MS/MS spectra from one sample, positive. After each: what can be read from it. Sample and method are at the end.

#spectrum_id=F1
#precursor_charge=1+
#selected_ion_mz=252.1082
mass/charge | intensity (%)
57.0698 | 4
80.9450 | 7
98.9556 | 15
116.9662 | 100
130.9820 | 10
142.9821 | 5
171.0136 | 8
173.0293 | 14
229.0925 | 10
Unassigned. Eluted at 188 s.

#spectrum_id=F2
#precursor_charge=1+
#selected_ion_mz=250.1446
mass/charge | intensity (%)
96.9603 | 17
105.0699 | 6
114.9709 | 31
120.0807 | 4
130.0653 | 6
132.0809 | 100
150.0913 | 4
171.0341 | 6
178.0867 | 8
Ion formula C14H20NO3+; adduct and structure open. Eluted at 189 s.
Peaks: 105.0699 = C8H9+ loss of C6H11NO3 | 120.0807 = C8H10N+ loss of C6H10O3 | 130.0653 = C9H8N+ loss of C5H12O3 | 132.0809 = C9H10N+ loss of C5H10O3 | 150.0913 = C9H12NO+ loss of C5H8O2 | 178.0867 = C10H12NO2+ loss of C4H8O

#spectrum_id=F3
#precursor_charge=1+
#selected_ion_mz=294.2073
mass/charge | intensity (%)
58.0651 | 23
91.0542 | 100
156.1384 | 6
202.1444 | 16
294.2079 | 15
Best ion formula, uncertain: C17H28NO3+. Likely class: Benzene and substituted derivatives. Eluted at 207 s.
Peaks: 58.0651 = C3H8N+ | 91.0542 = C7H7+ | 156.1384 = C9H18NO+ loss of C8H10O2 | 202.1444 = C10H20NO3+ loss of C7H8 | 294.2079 = C17H28NO3+ (precursor)

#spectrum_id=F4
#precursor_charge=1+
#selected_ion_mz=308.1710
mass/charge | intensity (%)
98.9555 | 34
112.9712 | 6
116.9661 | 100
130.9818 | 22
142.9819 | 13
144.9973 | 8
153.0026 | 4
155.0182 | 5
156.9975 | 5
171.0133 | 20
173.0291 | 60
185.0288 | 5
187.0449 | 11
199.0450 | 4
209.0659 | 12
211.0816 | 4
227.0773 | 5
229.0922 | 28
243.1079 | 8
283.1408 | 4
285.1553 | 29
Unknown. Eluted at 192 s.

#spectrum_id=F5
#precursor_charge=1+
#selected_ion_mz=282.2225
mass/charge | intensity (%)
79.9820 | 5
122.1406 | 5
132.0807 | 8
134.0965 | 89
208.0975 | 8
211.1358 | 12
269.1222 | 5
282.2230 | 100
C20H28N+; most likely C20H27N as [M+H]+. No structure assigned. Eluted at 229 s.
Peaks: 132.0807 = C9H10N+ loss of C11H18 | 134.0965 = C9H12N+ loss of C11H16 | 211.1358 = C15H17N+• | 282.2230 = C20H28N+ (precursor)
Chance of each structure for C20H27N [M+H]+: DBDPA, CC(C)(C)c1ccc(Nc2ccc(C(C)(C)C)cc2)cc1 49% | none of these 51%

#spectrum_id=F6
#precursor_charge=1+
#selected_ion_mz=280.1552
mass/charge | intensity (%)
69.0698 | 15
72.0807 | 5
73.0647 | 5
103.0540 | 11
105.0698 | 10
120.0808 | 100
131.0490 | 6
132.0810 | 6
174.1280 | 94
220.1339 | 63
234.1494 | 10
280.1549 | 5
Ion formula C15H22NO4+; adduct and structure open. Likely class: Carboxylic acids and derivatives. Eluted at 222 s.
Peaks: 69.0698 = C5H9+ | 72.0807 = C4H10N+ | 73.0647 = C4H9O+ | 103.0540 = C8H7+ loss of C7H15NO4 | 105.0698 = C8H9+ loss of C7H13NO4 | 120.0808 = C8H10N+ loss of C7H12O4 | 131.0490 = C9H7O+ loss of C6H15NO3 | 132.0810 = C9H10N+ loss of C6H12O4 | 174.1280 = C12H16N+ loss of C3H6O4 | 220.1339 = C13H18NO2+ loss of C2H4O2 | 234.1494 = C14H20NO2+ loss of CH2O2 | 280.1549 = C15H22NO4+ (precursor)

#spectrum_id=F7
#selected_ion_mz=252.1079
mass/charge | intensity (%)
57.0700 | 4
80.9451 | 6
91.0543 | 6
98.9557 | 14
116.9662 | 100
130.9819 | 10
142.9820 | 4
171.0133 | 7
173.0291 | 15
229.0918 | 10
Not annotated. Eluted at 192 s.

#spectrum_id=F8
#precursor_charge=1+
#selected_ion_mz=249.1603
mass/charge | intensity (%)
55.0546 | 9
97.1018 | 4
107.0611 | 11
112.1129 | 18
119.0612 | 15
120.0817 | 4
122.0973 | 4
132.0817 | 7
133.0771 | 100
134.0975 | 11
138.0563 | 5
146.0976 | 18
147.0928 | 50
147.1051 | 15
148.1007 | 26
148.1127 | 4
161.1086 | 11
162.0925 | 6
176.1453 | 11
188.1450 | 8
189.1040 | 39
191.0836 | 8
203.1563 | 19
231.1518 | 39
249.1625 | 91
No annotation. Eluted at 212 s.

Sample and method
Organism or sample type: Escherichia coli
Mass spectrometer: Orbitrap ID-X
Preparation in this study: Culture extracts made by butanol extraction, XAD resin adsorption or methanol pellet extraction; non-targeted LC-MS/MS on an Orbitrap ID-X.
Sample: genotype: empty vector control; extract: butanol; method: Orbitrap ID-X LC-MS/MS
Study: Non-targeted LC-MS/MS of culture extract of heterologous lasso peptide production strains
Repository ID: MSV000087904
